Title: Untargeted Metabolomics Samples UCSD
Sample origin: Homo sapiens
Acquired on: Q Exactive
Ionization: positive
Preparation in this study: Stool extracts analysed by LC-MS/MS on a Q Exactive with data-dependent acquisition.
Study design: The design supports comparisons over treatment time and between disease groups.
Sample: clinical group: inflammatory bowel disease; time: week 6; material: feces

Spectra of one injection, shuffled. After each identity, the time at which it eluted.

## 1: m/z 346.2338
#1 70.0654	3
#2 86.0965	100 C5H12N+
#3 91.8922	4
#4 107.9977	3
#5 116.0709	3
#6 157.8046	4
#7 167.1895	4
#8 199.1808	36 C11H23N2O+
#9 215.1394	7 C10H19N2O3+
#10 227.1747	19 C12H23N2O2+
#11 265.1818	4
#12 311.8982	3
#13 315.8579	3
#14 328.2220	4 C16H30N3O4+
Result: Likely formula C16H31N3O5 ([M+H]+, ion C16H32N3O5+). Class: Polypeptides. RT 1.7 min.

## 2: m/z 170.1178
#1 55.0547	21 C4H7+
#2 67.0546	18 C5H7+
#3 83.0856	29 C6H11+
#4 93.0699	18 C7H9+
#5 95.0855	34 C7H11+
#6 97.1012	36 C7H13+
#7 107.0856	35 C8H11+
#8 110.0601	38 C6H8NO+
#9 110.0965	40 C7H12N+
#10 124.1123	19 C8H14N+
#11 125.0963	41 C8H13O+
#12 138.0916	100 C8H12NO+
#13 140.1073	37 C8H14NO+
#14 170.1176	80 precursor
Result: Composition C9H16NO2+; not identified further. RT 2.5 min.

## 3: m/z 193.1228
#1 91.0542	8 C7H7+
#2 105.0700	12 C8H9+
#3 107.0856	14 C8H11+
#4 107.9599	4
#5 119.0857	5 C9H11+
#6 121.1014	4
#7 131.0858	6 C10H11+
#8 133.1014	100 C10H13+
#9 134.1047	11
#10 147.1170	46 C11H15+
#11 148.1203	5
#12 165.1275	9 C11H17O+
#13 175.1119	12 C12H15O+
#14 193.1227	25 precursor
Result: Composition C12H17O2+; not identified further. RT 2.6 min.
Candidates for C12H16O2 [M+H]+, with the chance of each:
- 0.21 CC(=O)OC1CC2CC1C1CC=CC21
- 0.06 C=C(C)C1C=CC2(C)OC(=O)CC2C1
- 0.73 none of these

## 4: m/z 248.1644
#1 55.0547	4 C4H7+
#2 72.0809	2 C4H10N+
#3 91.0542	3 C7H7+
#4 101.0597	9 C5H9O2+
#5 124.0869	3
#6 135.1170	2 C10H15+
#7 148.1122	32 C10H14N+
#8 149.1156	3
#9 155.0491	2
#10 174.1127	5
#11 208.9443	2
#12 224.9269	3
#13 232.1332	2 C14H18NO2+
#14 248.1644	100 precursor
Result: Composition C15H22NO2+; not identified further. RT 2.4 min.

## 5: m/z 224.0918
#1 122.0602	22 C7H8NO+
#2 164.0706	100 C9H10NO2+
#3 165.0741	10
#4 182.0815	33 C9H12NO3+
#5 183.0848	3
Result: Composition C11H14NO4+; not identified further. Class: Phenylpropanoic acids. RT 2.4 min.

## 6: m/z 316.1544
#1 55.0547	7 C4H7+
#2 70.0654	4 C4H8N+
#3 83.0493	3 C5H7O+
#4 86.0965	9 C5H12N+
#5 87.0441	32 C4H7O2+
#6 101.0597	9 C5H9O2+
#7 116.0708	16 C5H10NO2+
#8 173.1288	7
#9 175.0968	7 C8H15O4+
#10 185.0838	6 C12H11NO+•
#11 216.1020	23 C13H14NO2+
#12 263.1492	6
#13 285.1359	7 C17H19NO3+•
#14 316.1542	100 precursor
Result: Composition C18H22NO4+; not identified further. RT 1.6 min.

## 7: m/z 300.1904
#1 70.0653	19 C4H8N+
#2 86.0965	33 C5H12N+
#3 89.0598	11
#4 91.8915	4
#5 116.0707	100 C5H10NO2+
#6 117.0741	6
#7 121.0650	6 C8H9O+
#8 130.0866	3
#9 133.0861	6
#10 157.1335	37 C8H17N2O+
#11 158.1368	4
#12 185.1286	9 C9H17N2O2+
#13 283.1284	4
#14 283.1749	7
Result: Likely formula C14H25N3O4 ([M+H]+, ion C14H26N3O4+). Class: Carboxylic acids and derivatives. RT 1.8 min.
Candidates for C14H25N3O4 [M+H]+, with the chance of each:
- 0.11 Ala-Ile-Pro, CCC(C)C(NC(=O)C(C)N)C(=O)N1CCCC1C(=O)O
- 0.09 Ala-Leu-Pro, CC(C)CC(NC(=O)C(C)N)C(=O)N1CCCC1C(=O)O
- 0.80 none of these

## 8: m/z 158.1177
#1 55.0547	6 C4H7+
#2 69.0701	15 C5H9+
#3 70.0654	2 C4H8N+
#4 95.0855	2 C7H11+
#5 97.0648	36 C6H9O+
#6 97.1012	10 C7H13+
#7 98.0681	2
#8 106.9919	3
#9 112.1121	2 C7H14N+
#10 113.9638	3
#11 125.0026	2
#12 128.9509	2
#13 140.1072	3 C8H14NO+
#14 158.1175	100 precursor
Result: Composition C8H16NO2+; not identified further. RT 2.1 min.

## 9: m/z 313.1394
#1 190.0865	8 C11H12NO2+
#2 192.1021	26 C11H14NO2+
#3 208.0969	42 C11H14NO3+
#4 217.0971	16 C12H13N2O2+
#5 218.0812	25 C12H12NO3+
#6 235.1077	25 C12H15N2O3+
#7 236.0917	100 C12H14NO4+
#8 237.0951	14
#9 250.1074	17 C13H16NO4+
#10 253.1182	19 C12H17N2O4+
#11 260.0916	69 C14H14NO4+
#12 261.0950	9
#13 278.1022	65 C14H16NO5+
#14 279.1058	9
Result: Likely formula C14H20N2O6 ([M+H]+, ion C14H21N2O6+). RT 2.0 min.

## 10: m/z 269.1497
#1 70.0653	9 C4H8N+
#2 74.0715	14
#3 122.0604	15 C7H8NO+
#4 131.0858	9 C10H11+
#5 145.1016	9 C11H13+
#6 153.0913	12 C9H13O2+
#7 164.0706	100 C9H10NO2+
#8 182.0812	27 C9H12NO3+
#9 206.0813	16 C11H12NO3+
#10 206.1176	10 C12H16NO2+
#11 224.0918	49 C11H14NO4+
#12 251.0551	20
#13 251.1391	10 C13H19N2O3+
#14 269.1495	21 precursor
Result: Likely formula C13H20N2O4 ([M+H]+, ion C13H21N2O4+). RT 2.4 min.

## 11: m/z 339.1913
#1 70.0654	18 C4H8N+
#2 72.0811	11 C4H10N+
#3 84.0808	24 C5H10N+
#4 86.0964	20 C5H12N+
#5 87.0441	11 C4H7O2+
#6 89.0597	12
#7 116.0707	14 C5H10NO2+
#8 120.0810	15 C8H10N+
#9 177.0548	21 C10H9O3+
#10 239.1391	22 C12H19N2O3+
#11 287.1395	13 C16H19N2O3+
#12 295.1832	10
#13 321.1805	9 C17H25N2O4+
#14 339.1913	100 precursor
Result: Best ion formula, uncertain: C17H27N2O5+. RT 2.2 min.

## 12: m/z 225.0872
#1 90.9767	16
#2 107.0492	34 C7H7O+
#3 141.9588	6
#4 149.0600	14 C9H9O2+
#5 179.0817	6 C9H11N2O2+
#6 179.1181	12
#7 180.1021	7
#8 181.0861	5
#9 183.0768	38 C8H11N2O3+
#10 208.0974	5
#11 208.1337	5
#12 211.0716	100 C9H11N2O4+
#13 212.0755	10
#14 225.0872	7 precursor
Result: Likely formula C10H12N2O4 ([M+H]+, ion C10H13N2O4+). RT 2.2 min.

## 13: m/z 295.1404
#1 84.0809	7 C5H10N+
#2 86.0965	9 C5H12N+
#3 90.9767	7
#4 120.0810	8 C8H10N+
#5 132.0808	6 C9H10N+
#6 144.1022	7 C7H14NO2+
#7 217.1339	14
#8 218.1376	6
#9 235.1449	5
#10 251.1024	14 C12H15N2O4+
#11 260.1029	74 C13H14N3O3+
#12 261.1067	12
#13 278.1135	100 C13H16N3O4+
#14 279.1174	16
Result: Likely formula C13H15N3O4 ([M+NH4]+, ion C13H19N4O4+). RT 1.9 min.

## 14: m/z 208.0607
#1 162.0549	100 C9H8NO2+
#2 163.0582	10
#3 208.0605	19 precursor
Result: Likely formula C10H9NO4 ([M+H]+, ion C10H10NO4+). RT 1.9 min.

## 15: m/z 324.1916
#1 70.0653	7 C4H8N+
#2 84.0809	6 C5H10N+
#3 127.0391	10 C6H7O3+
#4 131.0529	9
#5 161.1073	60 C10H13N2+
#6 163.1230	7 C10H15N2+
#7 179.1183	7 C10H15N2O+
#8 198.1127	21 C10H16NO3+
#9 207.1132	7 C11H15N2O2+
#10 247.0524	10
#11 260.1759	9 C15H22N3O+
#12 306.1811	100 C16H24N3O3+
#13 307.1848	20
#14 324.1916	46 precursor
Result: Likely formula C16H25N3O4 ([M+H]+, ion C16H26N3O4+). Class: Carboxylic acids and derivatives. RT 2.3 min.

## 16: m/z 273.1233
#1 209.1074	39 C14H13N2+
#2 210.1109	5
#3 255.1127	100 C15H15N2O2+
#4 256.1162	16
#5 273.1230	27 precursor
Result: Likely formula C15H16N2O3 ([M+H]+, ion C15H17N2O3+). Class: Carboxylic acids and derivatives. RT 2.4 min.

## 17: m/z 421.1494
#1 70.0654	8
#2 86.0964	10
#3 107.0492	7 C7H7O+
#4 133.0650	100 C9H9O+
#5 134.0684	10
#6 136.0760	7
#7 205.0494	9 C11H9O4+
#8 217.0496	57 C12H9O4+
#9 218.0527	11
#10 247.0605	14 C13H11O5+
#11 265.0706	11 C13H13O6+
#12 337.1068	38 C20H17O5+
#13 338.1104	7
#14 355.1175	12 C20H19O6+
Result: Likely formula C21H24O9 ([M+H]+, ion C21H25O9+). RT 2.5 min.
Candidates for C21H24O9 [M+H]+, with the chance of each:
- 0.09 OCC1OC(c2c(O)cc3c(c2O)CCC(c2ccc(O)cc2)O3)C(O)C(O)C1O (in silico)
- 0.05 OCC1OC(c2c(O)cc3c(c2O)CC(O)C(c2ccccc2)O3)C(O)C(O)C1O
- 0.86 none of these

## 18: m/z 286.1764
#1 70.0654	19 C4H8N+
#2 86.0965	25 C5H12N+
#3 105.0698	15
#4 116.0707	100 C5H10NO2+
#5 117.0741	4
#6 143.1181	36 C7H15N2O+
#7 171.1130	5
#8 217.0381	3
#9 241.0817	5
#10 264.0175	7
#11 282.0285	4
Result: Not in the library, but it fragments like Valylproline (CC(C)C(N)C(=O)N1CCCC1C(=O)O) offset by +71.0371 = +C3H5NO. (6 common, 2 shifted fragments) Formula C13H23N3O4, [M+H]+. The link is tentative. RT 2.1 min.

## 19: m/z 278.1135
#1 70.0654	10 C4H8N+
#2 86.0965	9 C5H12N+
#3 90.9765	12
#4 120.0807	14 C8H10N+
#5 132.0812	12 C9H10N+
#6 141.0660	15 C6H9N2O2+
#7 149.0234	18 C8H5O3+
#8 213.9227	9
#9 232.1083	16 C12H14N3O2+
#10 233.1281	11
#11 260.0909	11
#12 260.1027	65 C13H14N3O3+
#13 261.1066	9
#14 278.1134	100 precursor
Result: Composition C13H16N3O4+; not identified further. RT 1.9 min.
